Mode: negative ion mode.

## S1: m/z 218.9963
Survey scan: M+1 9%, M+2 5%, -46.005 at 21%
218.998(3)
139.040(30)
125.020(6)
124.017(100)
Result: The ion is C7H7O6S-. Elutes at 141 s. Energy setting: 15.
Peak assignments: m/z 139.040 C7H7O3- loss of SO3; m/z 218.998 C7H7O6S- precursor

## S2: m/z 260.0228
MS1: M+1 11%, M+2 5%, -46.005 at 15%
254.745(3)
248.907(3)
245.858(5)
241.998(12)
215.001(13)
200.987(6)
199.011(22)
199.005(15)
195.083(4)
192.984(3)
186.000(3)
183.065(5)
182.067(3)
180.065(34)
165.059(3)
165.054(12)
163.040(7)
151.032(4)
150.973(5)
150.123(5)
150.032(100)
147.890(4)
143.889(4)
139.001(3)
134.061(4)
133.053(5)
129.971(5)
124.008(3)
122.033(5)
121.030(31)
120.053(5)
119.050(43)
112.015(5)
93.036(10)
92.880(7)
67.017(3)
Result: The ion is C9H10NO6S-. Likely class: Carboxylic acids and derivatives. Elutes at 79 s. Energy setting: 15.
Peak assignments: m/z 119.050 C8H7O-; m/z 121.030 C7H5O2-; m/z 163.040 C9H7O3- loss of H3NO3S; m/z 200.987 C7H5O5S- loss of C2H5NO; m/z 215.001 C8H7O5S- loss of CH3NO

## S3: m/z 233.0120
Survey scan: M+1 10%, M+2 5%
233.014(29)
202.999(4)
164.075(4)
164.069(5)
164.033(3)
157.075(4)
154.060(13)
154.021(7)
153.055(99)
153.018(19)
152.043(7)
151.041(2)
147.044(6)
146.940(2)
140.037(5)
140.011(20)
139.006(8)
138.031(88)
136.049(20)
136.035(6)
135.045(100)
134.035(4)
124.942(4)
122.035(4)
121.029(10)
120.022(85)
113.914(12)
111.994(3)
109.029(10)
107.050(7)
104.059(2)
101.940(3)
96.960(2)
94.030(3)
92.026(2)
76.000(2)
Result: Ion C8H9O6S-, likely [M-H]- of C8H10O6S; structure open. Elutes at 113 s. Energy setting: 15.
Possible structures for C8H10O6S [M-H]- (probability): vanillyl alcohol 4-sulfate, COc1cc(CO)ccc1OS(=O)(=O)O (0.47); none of these (0.53)
Peak assignments: m/z 107.050 C7H7O-; m/z 109.029 C6H5O2-; m/z 121.029 C7H5O2-; m/z 135.045 C8H7O2- loss of H2O4S; m/z 153.055 C8H9O3- loss of SO3; m/z 233.014 C8H9O6S- precursor

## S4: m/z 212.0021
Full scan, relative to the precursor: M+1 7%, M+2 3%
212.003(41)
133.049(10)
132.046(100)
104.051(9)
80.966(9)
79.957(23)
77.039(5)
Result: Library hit: Indoxyl sulfate; C8H7NO4S; [M-H]-; O=S(=O)(O)Oc1c[nH]c2ccccc12. (Organic sulfuric acids and derivatives). Elutes at 144 s. Energy setting: 15.
Peak assignments: m/z 77.039 C6H5-; m/z 80.966 HO3S-; m/z 104.051 C7H6N-; m/z 132.046 C8H6NO- from *Oc1c[nH]c2ccccc12; m/z 212.003 C8H6NO4S- precursor

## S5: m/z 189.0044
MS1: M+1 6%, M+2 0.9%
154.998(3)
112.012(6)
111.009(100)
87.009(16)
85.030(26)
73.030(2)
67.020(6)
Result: Ion C6H5O7-, likely [M-H]- of C6H6O7; structure open. Likely class: Carboxylic acids and derivatives. Elutes at 50 s. Energy setting: 15.
Peak assignments: m/z 67.020 C4H3O-; m/z 87.009 C3H3O3-; m/z 111.009 C5H3O3- loss of CH2O4

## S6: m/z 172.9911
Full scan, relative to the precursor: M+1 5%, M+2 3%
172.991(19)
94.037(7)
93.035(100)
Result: The ion is C6H5O4S-. Likely class: Organic sulfuric acids and derivatives. Elutes at 136 s. Energy setting: 15.
Peak assignments: m/z 93.035 C6H5O- loss of SO3; m/z 172.991 C6H5O4S- precursor

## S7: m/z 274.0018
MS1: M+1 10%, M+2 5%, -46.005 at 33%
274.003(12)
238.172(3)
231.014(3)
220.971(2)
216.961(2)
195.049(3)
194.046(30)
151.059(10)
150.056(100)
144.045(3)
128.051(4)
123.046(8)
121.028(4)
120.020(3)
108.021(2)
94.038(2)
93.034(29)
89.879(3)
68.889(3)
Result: The ion is C9H8NO7S-. Likely class: Carboxylic acids and derivatives. Elutes at 111 s. Energy setting: 15.
Peak assignments: m/z 93.034 C6H5O-; m/z 123.046 C7H7O2-; m/z 150.056 C8H8NO2-; m/z 194.046 C9H8NO4- loss of SO3; m/z 274.003 C9H8NO7S- precursor

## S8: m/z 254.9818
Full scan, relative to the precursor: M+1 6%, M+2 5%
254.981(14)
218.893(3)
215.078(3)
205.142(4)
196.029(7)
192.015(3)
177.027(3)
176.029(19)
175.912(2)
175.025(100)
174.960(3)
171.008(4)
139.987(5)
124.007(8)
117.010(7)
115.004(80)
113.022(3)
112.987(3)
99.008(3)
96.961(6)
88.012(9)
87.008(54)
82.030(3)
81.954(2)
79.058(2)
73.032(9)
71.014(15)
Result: Ion C6H7O9S-, likely [M-H]- of C6H8O9S; structure open. Elutes at 48 s. Energy setting: 15.
Possible structures for C6H8O9S [M-H]- (probability): ascorbic acid 2-sulfate, O=C1OC(C(O)CO)C(O)=C1OS(=O)(=O)O (0.16); Ascorbic acid 3-sulfate, O=C1OC(C(O)CO)C(OS(=O)(=O)O)=C1O (0.13); none of these (0.71)
Peak assignments: m/z 71.014 C3H3O2-; m/z 87.008 C3H3O3-; m/z 96.961 HO4S-; m/z 115.004 C4H3O4-; m/z 175.025 C6H7O6- loss of SO3; m/z 254.981 C6H7O9S- precursor

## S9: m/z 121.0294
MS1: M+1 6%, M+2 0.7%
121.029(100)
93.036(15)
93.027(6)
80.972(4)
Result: Ion C7H5O2-, likely [M-H]- of C7H6O2; structure open. Elutes at 128 s. Energy setting: 15.
Possible structures for C7H6O2 [M-H]- (probability): 3-Hydroxybenzaldehyde, O=Cc1cccc(O)c1 (0.09); 2-hydroxy-4-methylidenecyclohexa-2,5-dien-1-one, C=C1C=CC(=O)C(O)=C1 (0.05); 2-Hydroxybenzaldehyde, O=Cc1ccccc1O (0.04); none of these (0.82)
Peak assignments: m/z 93.036 C6H5O- loss of CO; m/z 121.029 C7H5O2- precursor

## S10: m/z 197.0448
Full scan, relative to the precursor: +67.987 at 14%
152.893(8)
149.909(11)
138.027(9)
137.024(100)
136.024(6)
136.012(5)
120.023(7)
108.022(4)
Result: The ion is C9H9O5-. Elutes at 97 s. Energy setting: 15.
Peak assignments: m/z 137.024 C7H5O3- loss of C2H4O2

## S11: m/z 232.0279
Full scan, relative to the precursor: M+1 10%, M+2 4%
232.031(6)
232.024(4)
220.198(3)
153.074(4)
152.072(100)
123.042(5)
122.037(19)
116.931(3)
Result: Ion C8H10NO5S-, likely [M-H]- of C8H11NO5S; structure open. Likely class: Organic sulfuric acids and derivatives. Elutes at 88 s. Energy setting: 15.
Possible structures for C8H11NO5S [M-H]- (probability): dopamine 3-O-sulfate, NCCc1ccc(O)c(OS(=O)(=O)O)c1 (0.10); dopamine 4-O-sulfate, NCCc1ccc(OS(=O)(=O)O)c(O)c1 (0.09); none of these (0.81)
Peak assignments: m/z 152.072 C8H10NO2- loss of SO3; m/z 232.031 C8H10NO5S- precursor

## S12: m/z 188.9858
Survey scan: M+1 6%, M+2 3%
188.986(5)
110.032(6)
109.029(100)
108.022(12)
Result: Ion C6H5O5S-, likely [M-H]- of C6H6O5S; structure open. Elutes at 128 s. Energy setting: 15.
Possible structures for C6H6O5S [M-H]- (probability): Quinol sulfate, O=S(=O)(O)Oc1ccc(O)cc1 (0.19); Dobesilic acid, O=S(=O)(O)c1cc(O)ccc1O (0.09); resorcinol sulfate, O=S(=O)(O)Oc1cccc(O)c1 (0.06); none of these (0.66)
Peak assignments: m/z 109.029 C6H5O2- loss of SO3; m/z 188.986 C6H5O5S- precursor

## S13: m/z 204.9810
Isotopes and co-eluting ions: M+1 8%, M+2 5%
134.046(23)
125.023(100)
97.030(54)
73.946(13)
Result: Ion C6H5O6S-, likely [M-H]- of C6H6O6S; structure open. Elutes at 93 s. Energy setting: 15.
Possible structures for C6H6O6S [M-H]- (probability): 3-Hydroxy-2-methyl-4-pyrone sulfate, Cc1occc(=O)c1OS(=O)(=O)O (0.36); none of these (0.64)
Peak assignments: m/z 97.030 C5H5O2-; m/z 125.023 C6H5O3- loss of SO3

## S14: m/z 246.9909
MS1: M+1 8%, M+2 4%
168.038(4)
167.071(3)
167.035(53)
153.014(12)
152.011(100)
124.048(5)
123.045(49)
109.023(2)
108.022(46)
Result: Ion C8H7O7S-, likely [M-H]- of C8H8O7S; structure open. Likely class: Benzene and substituted derivatives. Elutes at 120 s. Energy setting: 15.
Possible structures for C8H8O7S [M-H]- (probability): vanillic acid sulfateacid lactone, COc1cc(C(=O)O)ccc1OS(=O)(=O)O (0.19); 4-methoxy-3-(sulfooxy)benzoic acid, COc1ccc(C(=O)O)cc1OS(=O)(=O)O (0.16); none of these (0.65)
Peak assignments: m/z 123.045 C7H7O2-; m/z 167.035 C8H7O4- loss of SO3

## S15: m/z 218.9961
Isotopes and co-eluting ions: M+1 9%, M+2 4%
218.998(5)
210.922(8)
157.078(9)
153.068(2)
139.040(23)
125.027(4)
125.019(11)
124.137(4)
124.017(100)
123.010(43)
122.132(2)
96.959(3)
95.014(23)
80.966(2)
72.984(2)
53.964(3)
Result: Ion C7H7O6S-, likely [M-H]- of C7H8O6S; structure open. Likely class: Organic sulfuric acids and derivatives. Elutes at 103 s. Energy setting: 15.
Possible structures for C7H8O6S [M-H]- (probability): Methylpyrogallol sulfate 1, COc1cccc(O)c1OS(=O)(=O)O (0.09); Methylpyrogallol sulfate 2, COc1cccc(OS(=O)(=O)O)c1O (0.07); 2-methylpyrogallol sulfate, COc1c(O)cccc1OS(=O)(=O)O (0.04); none of these (0.80)
Peak assignments: m/z 95.014 C5H3O2-; m/z 139.040 C7H7O3- loss of SO3; m/z 218.998 C7H7O6S- precursor

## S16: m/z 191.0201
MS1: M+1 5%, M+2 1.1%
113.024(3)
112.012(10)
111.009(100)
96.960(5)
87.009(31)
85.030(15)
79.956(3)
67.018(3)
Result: [M-H]- of C6H8O7: Citric acid, O=C(O)CC(O)(CC(=O)O)C(=O)O. Likely class: Carboxylic acids and derivatives. Elutes at 51 s. Energy setting: 15.
Possible structures for C6H8O7 [M-H]- (probability): Citric acid, O=C(O)CC(O)(CC(=O)O)C(=O)O (0.92); none of these (0.08)
Peak assignments: m/z 85.030 C4H5O2-; m/z 87.009 C3H3O3-; m/z 111.009 C5H3O3- loss of CH4O4

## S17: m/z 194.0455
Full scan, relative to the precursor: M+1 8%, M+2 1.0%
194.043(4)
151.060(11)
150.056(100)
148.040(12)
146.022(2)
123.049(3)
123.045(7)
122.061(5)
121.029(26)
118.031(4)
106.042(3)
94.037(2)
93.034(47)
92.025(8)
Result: The ion is C9H8NO4-. Elutes at 123 s. Energy setting: 15.
Peak assignments: m/z 93.034 C6H5O-; m/z 118.031 C7H4NO- loss of C2H4O3; m/z 121.029 C7H5O2- loss of C2H3NO2; m/z 122.061 C7H8NO- loss of C2O3; m/z 123.045 C7H7O2- loss of C2HNO2; m/z 148.040 C8H6NO2- loss of CH2O2; m/z 150.056 C8H8NO2- loss of CO2

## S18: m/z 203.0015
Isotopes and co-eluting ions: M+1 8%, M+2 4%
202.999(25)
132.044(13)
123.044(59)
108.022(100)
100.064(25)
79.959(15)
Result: The ion is C7H7O5S-. Likely class: Organic sulfuric acids and derivatives. Elutes at 141 s. Energy setting: 15.
Peak assignments: m/z 123.044 C7H7O2- loss of SO3

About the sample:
Instrument: Waters SYNAPT G2-S
